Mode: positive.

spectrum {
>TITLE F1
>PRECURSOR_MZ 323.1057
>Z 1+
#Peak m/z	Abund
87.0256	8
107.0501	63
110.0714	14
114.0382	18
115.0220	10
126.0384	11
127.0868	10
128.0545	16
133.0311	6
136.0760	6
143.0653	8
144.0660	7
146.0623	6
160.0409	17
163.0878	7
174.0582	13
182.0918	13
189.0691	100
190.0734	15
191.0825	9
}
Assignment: Fragments: 189.0691 C7H13N2O2S+, 174.0582 C7H12NO2S+, 114.0382 C5H8NS+, 107.0501 C7H7O+. Ion C15H19N2O4S+, likely [M+H]+ of C15H18N2O4S; structure open. (p = 0.96). RT = 89 s

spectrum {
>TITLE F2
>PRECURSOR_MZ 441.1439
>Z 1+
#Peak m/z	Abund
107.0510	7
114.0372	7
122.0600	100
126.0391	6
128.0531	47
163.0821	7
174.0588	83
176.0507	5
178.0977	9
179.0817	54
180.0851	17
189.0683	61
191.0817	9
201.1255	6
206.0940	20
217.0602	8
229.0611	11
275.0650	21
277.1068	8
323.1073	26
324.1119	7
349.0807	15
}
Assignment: Fragments: 174.0588 C7H12NO2S+, 122.0600 C7H8NO+. Ion C18H25N4O7S+, likely [M+H]+ of C18H24N4O7S; structure open. Class: Carboxylic acids and derivatives. (p = 0.90). RT = 109 s

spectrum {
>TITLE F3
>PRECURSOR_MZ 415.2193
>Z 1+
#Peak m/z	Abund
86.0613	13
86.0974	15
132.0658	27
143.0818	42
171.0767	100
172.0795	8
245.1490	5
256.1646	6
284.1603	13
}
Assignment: Assigned ions: 171.0767 C7H11N2O3+, 143.0818 C6H11N2O2+, 132.0658 C5H10NO3+, 86.0974 C5H12N+. Ion C18H31N4O7+, likely [M+H]+ of C18H30N4O7; structure open. Class: Carboxylic acids and derivatives. (p = 1.00). RT = 186 s.
Ranked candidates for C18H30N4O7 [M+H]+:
- CC(C)CC(NC(=O)CNC(=O)C1CC(O)CN1)C(=O)N1CC(O)CC1C(=O)O (in silico) (0.07)
- CC(=O)NC(C)C(=O)NCC(=O)NC(CC(C)C)C(=O)N1CC(O)CC1C(=O)O (in silico) (0.03)
- not listed (0.90)

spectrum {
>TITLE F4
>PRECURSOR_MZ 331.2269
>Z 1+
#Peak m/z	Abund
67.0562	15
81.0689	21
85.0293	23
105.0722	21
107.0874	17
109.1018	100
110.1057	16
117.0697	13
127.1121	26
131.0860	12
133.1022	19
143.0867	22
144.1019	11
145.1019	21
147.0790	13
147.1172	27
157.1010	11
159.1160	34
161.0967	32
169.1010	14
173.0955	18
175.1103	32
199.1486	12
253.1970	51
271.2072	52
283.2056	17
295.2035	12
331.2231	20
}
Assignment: Peaks explained: 271.2072 C19H27O+, 161.0967 C11H13O+, 147.1172 C11H15+, 127.1121 C8H15O+, 109.1018 C8H13+, 85.0293 C4H5O2+. The ion is C21H31O3+. (p = 1.00). RT = 256 s.
Ranked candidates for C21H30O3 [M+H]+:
- Dehydroepiandrosterone acetate, CC(=O)OC1CCC2(C)C(=CCC3C4CCC(=O)C4(C)CCC32)C1 (0.11)
- 16,17-Epoxypregnenolone, CC(=O)C12OC1CC1C3CC=C4CC(O)CCC4(C)C3CCC12C (0.09)
- CC(=O)OC1=CCC2C3CC=C4CC(O)CCC4(C)C3CCC12C (0.03)
- not listed (0.77)

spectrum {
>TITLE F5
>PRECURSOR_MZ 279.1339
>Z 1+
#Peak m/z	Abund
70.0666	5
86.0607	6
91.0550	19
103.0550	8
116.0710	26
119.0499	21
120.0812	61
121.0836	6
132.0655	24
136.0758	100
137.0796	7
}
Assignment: C14H18N2O4, [M+H]+: tyrosyl-proline or an isomer (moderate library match). NC(Cc1ccc(O)cc1)C(=O)N1CCCC1C(=O)O. Class: Carboxylic acids and derivatives. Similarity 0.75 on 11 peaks. RT = 176 s

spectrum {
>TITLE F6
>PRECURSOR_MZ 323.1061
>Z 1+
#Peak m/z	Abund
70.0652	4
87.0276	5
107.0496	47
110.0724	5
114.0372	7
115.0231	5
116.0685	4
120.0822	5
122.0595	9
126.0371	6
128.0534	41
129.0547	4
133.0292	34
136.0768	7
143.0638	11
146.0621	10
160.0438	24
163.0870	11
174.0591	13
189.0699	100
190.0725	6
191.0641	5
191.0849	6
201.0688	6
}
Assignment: Fragments: 189.0699 C7H13N2O2S+, 107.0496 C7H7O+. Ion C15H19N2O4S+, likely [M+H]+ of C15H18N2O4S; structure open. (p = 0.95). RT = 180 s

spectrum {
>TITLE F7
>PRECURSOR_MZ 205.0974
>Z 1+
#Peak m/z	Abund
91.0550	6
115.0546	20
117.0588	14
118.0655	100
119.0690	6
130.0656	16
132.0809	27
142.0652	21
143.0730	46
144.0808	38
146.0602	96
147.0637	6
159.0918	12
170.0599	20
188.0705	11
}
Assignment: Peaks explained: 146.0602 C9H8NO+, 144.0808 C10H10N+, 142.0652 C10H8N+, 132.0809 C9H10N+, 118.0655 C8H8N+, 115.0546 C9H7+. Neutral formula C11H12N2O2 ([M+H]+); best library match Tryptophan, SMILES NC(Cc1c[nH]c2ccccc12)C(=O)O. Class: Indoles and derivatives. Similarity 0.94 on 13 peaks. RT = 168 s

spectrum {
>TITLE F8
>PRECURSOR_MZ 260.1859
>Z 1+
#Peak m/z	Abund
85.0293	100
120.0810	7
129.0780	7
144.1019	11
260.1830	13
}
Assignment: Main product ions: 144.1019 C7H14NO2+, 85.0293 C4H5O2+. The ion is C13H26NO4+. Class: Fatty Acyls. (p = 0.97). RT = 225 s

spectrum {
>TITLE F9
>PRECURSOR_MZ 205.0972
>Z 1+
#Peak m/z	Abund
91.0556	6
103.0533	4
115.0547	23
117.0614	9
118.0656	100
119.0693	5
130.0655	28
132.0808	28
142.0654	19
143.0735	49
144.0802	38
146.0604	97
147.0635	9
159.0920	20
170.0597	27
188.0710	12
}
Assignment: Peaks explained: 146.0604 C9H8NO+, 144.0802 C10H10N+, 118.0656 C8H8N+. Neutral formula C11H12N2O2 ([M+H]+); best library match Tryptophan, SMILES NC(Cc1c[nH]c2ccccc12)C(=O)O. Compound class: Indoles and derivatives. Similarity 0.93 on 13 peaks. RT = 163 s

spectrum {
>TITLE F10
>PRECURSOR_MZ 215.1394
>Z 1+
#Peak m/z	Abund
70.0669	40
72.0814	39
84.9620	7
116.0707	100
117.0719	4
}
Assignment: Valylproline, C10H18N2O3, [M+H]+, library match (level 2). SMILES CC(C)C(N)C(=O)N1CCCC1C(=O)O. Belongs to Organic acids and derivatives / Carboxylic acids and derivatives. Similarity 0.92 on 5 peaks. RT = 110 s

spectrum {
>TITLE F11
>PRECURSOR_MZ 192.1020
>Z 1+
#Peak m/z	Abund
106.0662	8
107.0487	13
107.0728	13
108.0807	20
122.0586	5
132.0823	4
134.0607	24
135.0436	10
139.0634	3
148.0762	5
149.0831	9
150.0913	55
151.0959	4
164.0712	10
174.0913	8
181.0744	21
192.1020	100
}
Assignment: Fragments: 150.0913 C9H12NO+, 134.0607 C8H8NO+, 108.0807 C7H10N+. The ion is C11H14NO2+. Class: Pyridines and derivatives. (p = 1.00). RT = 214 s

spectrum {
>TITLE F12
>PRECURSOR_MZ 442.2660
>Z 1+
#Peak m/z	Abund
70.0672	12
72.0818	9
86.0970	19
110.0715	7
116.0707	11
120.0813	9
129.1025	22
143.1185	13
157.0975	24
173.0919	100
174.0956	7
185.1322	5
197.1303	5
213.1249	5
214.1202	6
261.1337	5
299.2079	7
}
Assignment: Peaks explained: 173.0919 C7H13N2O3+, 157.0975 C7H13N2O2+, 129.1025 C6H13N2O+. Ion C20H36N5O6+, likely [M+H]+ of C20H35N5O6; structure open. Class: Polypeptides. (p = 0.92). RT = 212 s

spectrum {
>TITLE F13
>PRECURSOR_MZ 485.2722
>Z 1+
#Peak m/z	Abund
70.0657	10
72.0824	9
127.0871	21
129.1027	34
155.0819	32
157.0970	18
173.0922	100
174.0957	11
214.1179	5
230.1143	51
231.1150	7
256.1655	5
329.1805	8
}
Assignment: Fragments: 230.1143 C9H16N3O4+, 173.0922 C7H13N2O3+. Ion C21H37N6O7+, likely [M+H]+ of C21H36N6O7; structure open. Class: Polypeptides. (p = 0.95). RT = 191 s.
Ranked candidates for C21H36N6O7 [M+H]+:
- CC(C)C(NC(=O)CN)C(=O)NC(C(=O)NCC(=O)N1CCCC1C(=O)NCC(=O)O)C(C)C (in silico) (0.11)
- not listed (0.89)

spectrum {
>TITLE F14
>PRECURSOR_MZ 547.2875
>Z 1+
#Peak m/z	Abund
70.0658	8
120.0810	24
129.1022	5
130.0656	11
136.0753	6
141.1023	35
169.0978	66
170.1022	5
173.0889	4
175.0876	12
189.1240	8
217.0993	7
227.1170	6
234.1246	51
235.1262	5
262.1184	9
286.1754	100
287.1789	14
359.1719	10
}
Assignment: Peaks explained: 234.1246 C12H16N3O2+, 169.0978 C8H13N2O2+, 141.1023 C7H13N2O+. Ion C26H39N6O7+, likely [M+H]+ of C26H38N6O7; structure open. Class: Polypeptides. (p = 0.98). RT = 228 s.
Ranked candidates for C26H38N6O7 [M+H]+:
- CC(NC(=O)C1CCCN1C(=O)C(Cc1ccccc1)NC(=O)C(N)CC(N)=O)C(=O)NC(C(=O)O)C(C)C (in silico) (0.23)
- not listed (0.77)

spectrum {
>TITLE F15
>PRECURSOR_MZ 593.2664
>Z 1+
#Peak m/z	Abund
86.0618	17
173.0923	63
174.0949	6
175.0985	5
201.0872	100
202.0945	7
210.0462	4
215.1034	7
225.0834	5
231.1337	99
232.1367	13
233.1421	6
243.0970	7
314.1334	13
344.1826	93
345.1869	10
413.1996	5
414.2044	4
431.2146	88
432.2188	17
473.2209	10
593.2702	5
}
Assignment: Assigned ions: 231.1337 C10H19N2O4+, 201.0872 C8H13N2O4+. Ion C24H41N4O13+, likely [M+H]+ of C24H40N4O13; structure open. Class: Carboxylic acids and derivatives. (p = 0.93). RT = 70 s.
Ranked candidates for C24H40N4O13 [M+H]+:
- CC(C)C(NC(=O)C1CC(O)CN1C(=O)C1CC(O)CN1C(=O)C(N)COC1OC(CO)C(O)C(O)C1O)C(=O)O (in silico) (0.14)
- not listed (0.86)

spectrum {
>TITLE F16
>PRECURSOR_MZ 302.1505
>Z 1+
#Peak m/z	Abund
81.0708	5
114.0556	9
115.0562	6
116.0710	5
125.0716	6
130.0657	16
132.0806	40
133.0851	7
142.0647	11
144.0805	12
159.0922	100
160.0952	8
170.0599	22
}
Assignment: Diagnostic: 159.0922 tryptophan immonium. [M+H]+ of C16H19N3O3. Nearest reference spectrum trp-pro, NC(Cc1c[nH]c2ccccc12)C(=O)N1CCCC1C(=O)O; the fit is partial, so an isomer is as likely. Compound class: Carboxylic acids and derivatives. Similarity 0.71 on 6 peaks. RT = 211 s

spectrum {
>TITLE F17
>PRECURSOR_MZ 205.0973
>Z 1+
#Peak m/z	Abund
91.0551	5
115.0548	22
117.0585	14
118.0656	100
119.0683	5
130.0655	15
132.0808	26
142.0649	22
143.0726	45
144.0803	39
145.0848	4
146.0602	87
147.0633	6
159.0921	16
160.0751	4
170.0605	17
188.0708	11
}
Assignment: Fragments: 146.0602 C9H8NO+, 144.0803 C10H10N+, 132.0808 C9H10N+, 118.0656 C8H8N+. Neutral formula C11H12N2O2 ([M+H]+); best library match Tryptophan, SMILES c1cccc2c(CC(N)C(=O)O)c[nH]c12. Isomers are not excluded. Class: Organoheterocyclic compounds / Indoles and derivatives. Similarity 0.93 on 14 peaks. RT = 165 s

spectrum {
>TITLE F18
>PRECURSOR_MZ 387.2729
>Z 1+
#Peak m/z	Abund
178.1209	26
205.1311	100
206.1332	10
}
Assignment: Fragments: 205.1311 C10H18N2NaO+, 178.1209 C9H17NNaO+. The ion is C20H36N4NaO2+. (p = 0.98). RT = 261 s

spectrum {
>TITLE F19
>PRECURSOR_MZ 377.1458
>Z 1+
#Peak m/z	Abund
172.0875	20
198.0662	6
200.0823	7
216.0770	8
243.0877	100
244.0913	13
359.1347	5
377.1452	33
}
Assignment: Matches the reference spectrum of Riboflavin. Formula C17H20N4O6, ion [M+H]+, structure n1c2c(=O)[nH]c(=O)nc-2n(CC(O)C(O)C(O)CO)c2cc(C)c(C)cc12. (Pteridines and derivatives). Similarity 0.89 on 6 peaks. RT = 209 s

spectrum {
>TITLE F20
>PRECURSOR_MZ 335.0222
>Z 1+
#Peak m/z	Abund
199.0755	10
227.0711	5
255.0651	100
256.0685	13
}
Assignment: Fragment formulas: 255.0651 C15H11O4+, 227.0711 C14H11O3+, 199.0755 C13H11O2+. The ion is C15H11O7S+. Class: Isoflavonoids. (p = 0.99). RT = 238 s

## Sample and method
Sample origin: Acinonyx jubatus
MS platform: maXis
Sample metadata: method: C18 positive ESI maXis; health: healthy; treatment: original diet (Special Beef); material: feces
Dataset: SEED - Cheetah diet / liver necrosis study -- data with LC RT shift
